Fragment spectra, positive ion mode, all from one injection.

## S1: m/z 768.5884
[86.0964,6] C5H12N+
[124.9999,5] C2H6O4P+
[184.0736,100]
[185.0767,9]
[768.5889,24] precursor
Annotation: Lipid: PC O-36:4 (C44H82NO7P, [M+H]+). Retention 1310 s.

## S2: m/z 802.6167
[86.0962,4]
[104.1069,100] C5H14NO+
[105.1103,5]
[132.1019,33] C6H14NO2+
[178.1078,6] C7H16NO4+
[184.0737,11]
[472.3615,2]
[800.6015,50]
[802.6163,65] precursor
Annotation: Ion C48H84NO8+, likely [M+H]+ of C48H83NO8; structure open. (p = 0.96). Retention 1333 s.

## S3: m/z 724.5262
[95.0856,16] C7H11+
[104.1071,100] C5H14NO+
[119.0856,13] C9H11+
[132.1018,32] C6H14NO2+
[266.2848,14] C18H36N+
[361.2734,55] C23H37O3+
[362.2773,13]
[364.2614,34] C18H39NO4P+
[583.5078,13] C39H67O3+
[724.5254,51] precursor
Annotation: The ion is C41H75NO7P+. (p = 1.00). Retention 1328 s.

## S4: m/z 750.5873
[86.0962,2]
[93.0696,3]
[104.1069,93] C5H14NO+
[105.1099,4]
[132.1019,28] C6H14NO2+
[178.1069,5] C7H16NO4+
[184.0731,2]
[361.2741,5] C23H37O3+
[750.5859,100] precursor
Annotation: The ion is C44H80NO8+. Likely class: Glycerolipids. (p = 0.99). Retention 1324 s.

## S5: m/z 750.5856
[86.0969,4]
[104.1069,100] C5H14NO+
[105.1106,4]
[132.1018,28] C6H14NO2+
[133.1032,3]
[168.0789,2]
[178.1072,8] C7H16NO4+
[184.0742,3]
[361.2734,3]
[750.5860,69] precursor
Annotation: The ion is C44H80NO8+. Likely class: Glycerolipids. (p = 0.99). Retention 1329 s.

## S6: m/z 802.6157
[86.0959,4]
[104.1068,100] C5H14NO+
[105.1101,5]
[132.1017,31] C6H14NO2+
[133.1042,2]
[178.1071,6] C7H16NO4+
[184.0732,9]
[800.6016,36]
[802.6160,43] precursor
Annotation: Ion C48H84NO8+, likely [M+H]+ of C48H83NO8; structure open. Likely class: Glycerolipids. (p = 0.96). Retention 1330 s.

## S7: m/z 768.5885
[86.0964,7] C5H12N+
[124.9997,5] C2H6O4P+
[184.0735,100]
[185.0765,9]
[768.5889,23] precursor
Annotation: [M+H]+ of PC O-36:4, C44H82NO7P (rule-based lipid annotation). Only the total of carbons and double bonds is known. Retention 1297 s.

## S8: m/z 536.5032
[94.0655,11] C6H8N+
[250.2540,9] C17H32N+
[262.2530,100] C18H32N+
[263.2563,14]
[280.2625,10]
[500.4817,5] C34H62NO+ (2 H2O lost)
[518.4919,50]
[519.4957,13]
Annotation: Ion C34H66NO3+, likely [M+H]+ of C34H65NO3; structure open. (p = 0.99). Retention 1291 s.

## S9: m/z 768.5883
[86.0965,7] C5H12N+
[124.9998,5] C2H6O4P+
[184.0734,100]
[185.0767,10]
[768.5887,26] precursor
Annotation: [M+H]+ of PC O-36:4, C44H82NO7P (rule-based lipid annotation). Retention 1324 s.

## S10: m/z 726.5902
[95.0858,6] C7H11+
[104.1071,97] C5H14NO+
[132.1022,28] C6H14NO2+
[133.1024,7] C10H13+
[361.2731,29] C23H37O3+
[362.2774,11]
[364.2615,19] C22H36O4+•
[583.5059,7]
[724.5251,16]
[726.5851,100] precursor
Annotation: Ion C42H80NO8+, likely [M+H]+ of C42H79NO8; structure open. (p = 0.97). Retention 1331 s.

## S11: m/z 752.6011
[86.0960,3]
[104.1068,97] C5H14NO+
[105.1097,5]
[132.1018,31] C6H14NO2+
[133.1038,2]
[178.1075,6] C7H16NO4+
[361.2745,3]
[750.5862,12]
[752.6017,100] precursor
Annotation: Best ion formula, uncertain: C44H82NO8+. Retention 1338 s.

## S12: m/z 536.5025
[94.0649,15] C6H8N+
[95.0861,5] C7H11+
[96.0809,5] C6H10N+
[119.0856,5] C9H11+
[250.2522,7]
[262.2531,100] C18H32N+
[263.2577,14]
[280.2642,17] C18H34NO+
[518.4922,38] C34H64NO2+ (H2O lost)
[519.4944,13]
Annotation: Ion C34H66NO3+, likely [M+H]+ of C34H65NO3; structure open. Likely class: Sphingolipids. (p = 0.97). Retention 1289 s.

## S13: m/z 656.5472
[85.0286,41] C4H5O2+
[95.0852,5] C7H11+
[144.1021,15] C7H14NO2+
[236.1495,68] C10H22NO5+
[237.1521,8]
[428.3390,17] C24H46NO5+
[446.3487,72] C24H48NO6+
[447.3509,19]
[654.5651,49]
[656.5464,100] precursor
Annotation: Fragments are those of a DGTS or DGTA betaine lipid. Mass fits DGTS 28:0, C38H73NO7, as [M+H]+. Retention 1311 s.

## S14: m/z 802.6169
[86.0964,3]
[104.1070,100] C5H14NO+
[105.1102,6]
[132.1020,31] C6H14NO2+
[133.1049,2]
[178.1077,6] C7H16NO4+
[184.0737,13]
[800.6006,31]
[802.6156,50] precursor
Annotation: Ion C48H84NO8+, likely [M+H]+ of C48H83NO8; structure open. Likely class: Glycerolipids. (p = 0.96). Retention 1335 s.

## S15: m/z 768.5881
[86.0963,7] C5H12N+
[124.9998,5] C2H6O4P+
[184.0735,100]
[185.0765,9]
[768.5887,25] precursor
Annotation: ether phosphatidylcholine; PC O-36:4; C44H82NO7P; [M+H]+. Retention 1311 s.

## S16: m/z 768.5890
[86.0963,6] C5H12N+
[124.9999,5] C2H6O4P+
[184.0735,100]
[185.0766,8]
[768.5890,22] precursor
Annotation: [M+H]+ of PC O-36:4, C44H82NO7P (rule-based lipid annotation). Only the total of carbons and double bonds is known. Retention 1295 s.

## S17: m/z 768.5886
[86.0964,7] C5H12N+
[124.9997,6] C2H6O4P+
[184.0735,100]
[185.0766,10]
[768.5889,27] precursor
Annotation: Level 3: PC O-36:4 | C44H82NO7P | [M+H]+. Sum composition; the individual chains are not resolved. Retention 1338 s.

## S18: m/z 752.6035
[86.0961,4]
[104.1069,100] C5H14NO+
[105.1100,5]
[132.1018,32] C6H14NO2+
[133.1046,2]
[178.1070,7] C7H16NO4+
[750.5859,7]
[752.6012,90] precursor
Annotation: Best ion formula, uncertain: C44H82NO8+. Retention 1340 s.

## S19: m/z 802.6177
[86.0966,4]
[104.1071,100] C5H14NO+
[105.1103,5]
[132.1019,33] C6H14NO2+
[178.1074,6] C7H16NO4+
[184.0738,6]
[800.6019,42]
[802.6168,45] precursor
Annotation: Ion C48H84NO8+, likely [M+H]+ of C48H83NO8; structure open. Likely class: Glycerolipids. (p = 0.96). Retention 1321 s.

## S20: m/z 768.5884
[86.0965,7] C5H12N+
[104.1071,2]
[124.9999,6] C2H6O4P+
[184.0736,100]
[185.0767,9]
[768.5892,25] precursor
Annotation: Lipid: PC O-36:4 (C44H82NO7P, [M+H]+). Retention 1327 s.

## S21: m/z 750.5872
[86.0963,2]
[104.1070,100] C5H14NO+
[105.1100,5]
[132.1021,35] C6H14NO2+
[178.1074,7] C7H16NO4+
[184.0743,3]
[361.2723,4]
[750.5853,96] precursor
Annotation: The ion is C44H80NO8+. Likely class: Glycerolipids. (p = 0.99). Retention 1327 s.

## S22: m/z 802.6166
[86.0962,4] C5H12N+
[104.1069,100] C5H14NO+
[105.1101,6]
[132.1019,35] C6H14NO2+
[133.1063,2]
[178.1074,7] C7H16NO4+
[184.0731,8]
[472.3636,2]
[800.6014,37]
[802.6164,45] precursor
Annotation: Ion C48H84NO8+, likely [M+H]+ of C48H83NO8; structure open. Likely class: Glycerolipids. (p = 0.96). Retention 1328 s.

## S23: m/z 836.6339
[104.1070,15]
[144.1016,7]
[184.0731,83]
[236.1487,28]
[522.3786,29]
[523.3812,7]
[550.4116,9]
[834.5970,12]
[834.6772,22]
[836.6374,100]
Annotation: Unknown. Retention 1340 s.

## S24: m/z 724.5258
[93.0700,15] C7H9+
[95.0865,13] C7H11+
[104.1071,100] C5H14NO+
[119.0855,15] C9H11+
[132.1016,31] C6H14NO2+
[266.2852,21] C18H36N+
[361.2734,58] C23H37O3+
[364.2623,38] C18H39NO4P+
[583.5089,15] C39H67O3+
[724.5270,59] precursor
Annotation: The ion is C41H75NO7P+. Likely class: Glycerophospholipids. (p = 1.00). Retention 1326 s.

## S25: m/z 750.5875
[86.0959,4] C5H12N+
[104.1068,100] C5H14NO+
[105.1106,5]
[132.1019,32] C6H14NO2+
[178.1076,5] C7H16NO4+
[184.0739,3]
[361.2736,4] C23H37O3+
[392.2922,3]
[750.5867,88] precursor
Annotation: The ion is C44H80NO8+. Likely class: Glycerolipids. (p = 0.99). Retention 1326 s.

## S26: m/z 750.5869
[86.0965,3]
[104.1069,100] C5H14NO+
[105.1100,4]
[132.1017,29] C6H14NO2+
[178.1074,6] C7H16NO4+
[750.5865,68] precursor
Annotation: The ion is C44H80NO8+. Likely class: Glycerolipids. (p = 0.99). Retention 1282 s.

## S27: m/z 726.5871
[95.0860,6] C7H11+
[104.1071,87] C5H14NO+
[132.1020,30] C6H14NO2+
[178.1077,5] C7H16NO4+
[266.2849,6] C18H36N+
[361.2737,27] C23H37O3+
[362.2760,7]
[364.2618,15] C22H36O4+•
[724.5253,15]
[726.5853,100] precursor
Annotation: Ion C42H80NO8+, likely [M+H]+ of C42H79NO8; structure open. Likely class: Glycerolipids. (p = 0.97). Retention 1332 s.

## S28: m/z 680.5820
[81.0696,11] C6H9+
[85.0283,58] C4H5O2+
[95.0857,15] C7H11+
[109.1010,13] C8H13+
[144.1027,8]
[163.1481,4] C12H19+
[165.1639,14] C12H21+
[189.1635,8] C14H21+
[207.1751,17] C14H23O+
[680.5807,100] precursor
Annotation: Level 4: C41H78NO6+. Retention 1325 s.

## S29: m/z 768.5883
[86.0964,7] C5H12N+
[124.9998,5] C2H6O4P+
[184.0734,100]
[185.0766,10]
[768.5884,27] precursor
Annotation: ether phosphatidylcholine; PC O-36:4; C44H82NO7P; [M+H]+. Retention 1340 s.

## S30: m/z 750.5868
[86.0963,3]
[104.1069,83] C5H14NO+
[105.1102,4]
[132.1018,27] C6H14NO2+
[133.1050,2]
[178.1079,5] C7H16NO4+
[750.5858,100] precursor
Annotation: The ion is C44H80NO8+. (p = 0.99). Retention 1295 s.

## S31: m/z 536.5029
[82.0662,5] C5H8N+
[93.0694,4]
[94.0652,13] C6H8N+
[119.0860,5] C9H11+
[250.2524,8] C17H32N+
[262.2535,100] C18H32N+
[263.2570,16]
[280.2640,16] C18H34NO+
[518.4910,35]
[519.4957,13]
Annotation: Ion C34H66NO3+, likely [M+H]+ of C34H65NO3; structure open. (p = 0.97). Retention 1290 s.

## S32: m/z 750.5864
[86.0965,3]
[104.1070,89] C5H14NO+
[105.1099,4]
[132.1018,31] C6H14NO2+
[133.1042,2]
[178.1077,5] C7H16NO4+
[750.5854,100] precursor
Annotation: The ion is C44H80NO8+. (p = 0.99). Retention 1312 s.

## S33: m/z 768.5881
[86.0963,6] C5H12N+
[124.9996,5] C2H6O4P+
[184.0735,100]
[185.0766,9]
[768.5884,25] precursor
Annotation: [M+H]+ of PC O-36:4, C44H82NO7P (rule-based lipid annotation). Retention 1309 s.

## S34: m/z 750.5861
[86.0963,4] C5H12N+
[104.1070,97] C5H14NO+
[105.1106,4]
[132.1020,31] C6H14NO2+
[178.1078,7] C7H16NO4+
[750.5869,100] precursor
Annotation: The ion is C44H80NO8+. Likely class: Glycerolipids. (p = 0.99). Retention 1281 s.

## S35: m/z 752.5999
[86.0960,3]
[104.1067,100] C5H14NO+
[105.1104,5]
[132.1017,32] C6H14NO2+
[133.1042,3]
[178.1073,6] C7H16NO4+
[361.2730,2]
[750.5851,10]
[752.6003,67] precursor
Annotation: [M+H]+ of C44H81NO8. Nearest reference: DGCC 34:2; the fit is partial. Only the total of carbons and double bonds is known. Retention 1337 s.

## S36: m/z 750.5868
[86.0965,3]
[104.1069,85] C5H14NO+
[105.1103,4]
[132.1017,30] C6H14NO2+
[178.1070,6] C7H16NO4+
[750.5859,100] precursor
Annotation: The ion is C44H80NO8+. Likely class: Glycerolipids. (p = 0.99). Retention 1309 s.

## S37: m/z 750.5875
[86.0963,3]
[104.1070,91] C5H14NO+
[105.1103,4]
[132.1018,29] C6H14NO2+
[178.1076,6] C7H16NO4+
[750.5869,100] precursor
Annotation: The ion is C44H80NO8+. Likely class: Glycerolipids. (p = 0.99). Retention 1294 s.

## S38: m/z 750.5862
[86.0969,2]
[104.1069,84] C5H14NO+
[105.1102,4]
[132.1019,26] C6H14NO2+
[133.1052,2]
[178.1072,5] C7H16NO4+
[750.5860,100] precursor
Annotation: The ion is C44H80NO8+. Likely class: Glycerolipids. (p = 0.99). Retention 1310 s.

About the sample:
Source: Orbicella faveolata
MS platform: impact II
Preparation in this study: Coral tissue extracted with methanol, dried and resuspended; LC-MS/MS on Bruker impact II QTOF.
Setting: ECA
Material: coral tissue extract
Health: healthy (SCTLD absent)
Time: Winter
Title: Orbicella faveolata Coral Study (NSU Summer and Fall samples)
